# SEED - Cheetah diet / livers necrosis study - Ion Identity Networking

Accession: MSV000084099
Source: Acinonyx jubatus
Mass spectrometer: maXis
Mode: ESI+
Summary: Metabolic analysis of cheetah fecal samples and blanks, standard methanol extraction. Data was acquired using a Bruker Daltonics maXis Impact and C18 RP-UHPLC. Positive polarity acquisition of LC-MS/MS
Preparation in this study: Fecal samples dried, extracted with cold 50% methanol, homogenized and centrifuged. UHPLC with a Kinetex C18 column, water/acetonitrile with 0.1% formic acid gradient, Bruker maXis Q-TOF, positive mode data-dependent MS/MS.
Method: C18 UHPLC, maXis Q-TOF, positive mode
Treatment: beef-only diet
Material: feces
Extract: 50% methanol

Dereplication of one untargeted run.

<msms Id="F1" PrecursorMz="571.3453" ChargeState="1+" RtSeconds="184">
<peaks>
<peak mz="70.0653" intensity="140" annotation="C4H8N+"/>
<peak mz="86.0959" intensity="94" annotation="C5H12N+"/>
<peak mz="157.0977" intensity="71" annotation="C7H13N2O2+"/>
<peak mz="157.1333" intensity="64" annotation="C8H17N2O+"/>
<peak mz="161.0912" intensity="80" annotation="C6H13N2O3+"/>
<peak mz="183.1494" intensity="1000" annotation="C10H19N2O+"/>
<peak mz="184.1515" intensity="158"/>
<peak mz="185.0918" intensity="72" annotation="C8H13N2O3+"/>
<peak mz="185.1284" intensity="169" annotation="C9H17N2O2+"/>
<peak mz="201.1232" intensity="84" annotation="C9H17N2O3+"/>
<peak mz="211.1444" intensity="693" annotation="C11H19N2O2+"/>
<peak mz="212.1463" intensity="73"/>
<peak mz="274.1765" intensity="59" annotation="C12H24N3O4+"/>
<peak mz="280.1659" intensity="215" annotation="C14H22N3O3+"/>
<peak mz="282.1810" intensity="321" annotation="C14H24N3O3+"/>
<peak mz="298.1746" intensity="240"/>
<peak mz="369.2132" intensity="102" annotation="C17H29N4O5+"/>
<peak mz="371.2285" intensity="735" annotation="C17H31N4O5+"/>
<peak mz="372.2302" intensity="176"/>
<peak mz="383.2690" intensity="94" annotation="C24H35N2O2+"/>
<peak mz="411.2610" intensity="66"/>
<peak mz="482.2950" intensity="98" annotation="C23H40N5O6+ (loss of C3H7NO2)"/>
</peaks>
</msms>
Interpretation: Likely formula C26H46N6O8 ([M+H]+, ion C26H47N6O8+). Class: Polypeptides.

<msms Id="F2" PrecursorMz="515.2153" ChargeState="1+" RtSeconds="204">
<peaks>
<peak mz="86.0934" intensity="31"/>
<peak mz="120.0802" intensity="582" annotation="C8H10N+"/>
<peak mz="130.0592" intensity="35"/>
<peak mz="155.0861" intensity="38"/>
<peak mz="162.0935" intensity="47"/>
<peak mz="166.0870" intensity="357"/>
<peak mz="167.0894" intensity="63"/>
<peak mz="171.1124" intensity="30"/>
<peak mz="189.1009" intensity="78"/>
<peak mz="207.1121" intensity="152" annotation="C11H15N2O2+"/>
<peak mz="218.0800" intensity="75" annotation="C12H12NO3+"/>
<peak mz="235.1076" intensity="1000" annotation="C12H15N2O3+"/>
<peak mz="236.1127" intensity="156"/>
<peak mz="245.0835" intensity="35"/>
<peak mz="253.1179" intensity="205" annotation="C12H17N2O4+"/>
<peak mz="263.1012" intensity="155" annotation="C13H15N2O4+"/>
<peak mz="264.1053" intensity="40"/>
<peak mz="286.1179" intensity="34"/>
<peak mz="304.1275" intensity="33"/>
<peak mz="332.1280" intensity="54" annotation="C21H18NO3+"/>
<peak mz="350.1357" intensity="83"/>
<peak mz="497.2019" intensity="29"/>
</peaks>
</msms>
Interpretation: Likely formula C25H30N4O8 ([M+H]+, ion C25H31N4O8+). Class: Polypeptides.
Ranked candidates for C25H30N4O8 [M+H]+: NC(CC(=O)O)C(=O)NC(Cc1ccccc1)C(=O)NC(CO)C(=O)NC(Cc1ccccc1)C(=O)O (in silico) 17% | NC(Cc1ccccc1)C(=O)NC(CC(=O)O)C(=O)NC(CO)C(=O)NC(Cc1ccccc1)C(=O)O (in silico) 5% | not listed 78%

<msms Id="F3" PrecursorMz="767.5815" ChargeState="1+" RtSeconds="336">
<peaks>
<peak mz="135.1158" intensity="20"/>
<peak mz="147.1170" intensity="24"/>
<peak mz="161.1333" intensity="28"/>
<peak mz="175.1470" intensity="26"/>
<peak mz="195.1399" intensity="19"/>
<peak mz="201.1654" intensity="25"/>
<peak mz="221.1555" intensity="25"/>
<peak mz="235.1742" intensity="20"/>
<peak mz="237.1839" intensity="19"/>
<peak mz="243.2103" intensity="27"/>
<peak mz="261.1835" intensity="19"/>
<peak mz="275.1952" intensity="17"/>
<peak mz="321.2563" intensity="31"/>
<peak mz="339.2718" intensity="143"/>
<peak mz="340.2706" intensity="31"/>
<peak mz="343.2630" intensity="29"/>
<peak mz="355.2646" intensity="26"/>
<peak mz="357.2788" intensity="1000" annotation="C24H37O2+"/>
<peak mz="358.2824" intensity="268"/>
<peak mz="359.2857" intensity="30"/>
<peak mz="373.2754" intensity="42"/>
<peak mz="375.2861" intensity="59"/>
</peaks>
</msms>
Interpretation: The ion is C48H79O7+. This ion alone may not settle the call.

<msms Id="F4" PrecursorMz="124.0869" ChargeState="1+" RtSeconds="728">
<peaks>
<peak mz="62.9302" intensity="124"/>
<peak mz="64.9277" intensity="182"/>
<peak mz="77.0388" intensity="37"/>
<peak mz="83.0599" intensity="366" annotation="C4H7N2+ (loss of C2H3N)"/>
<peak mz="107.0605" intensity="146" annotation="C6H7N2+ (loss of NH3)"/>
<peak mz="121.0909" intensity="52"/>
<peak mz="122.0941" intensity="96"/>
<peak mz="124.0866" intensity="1000" annotation="C6H10N3+ precursor"/>
</peaks>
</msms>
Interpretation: The ion is C6H10N3+. Class: Diazines.
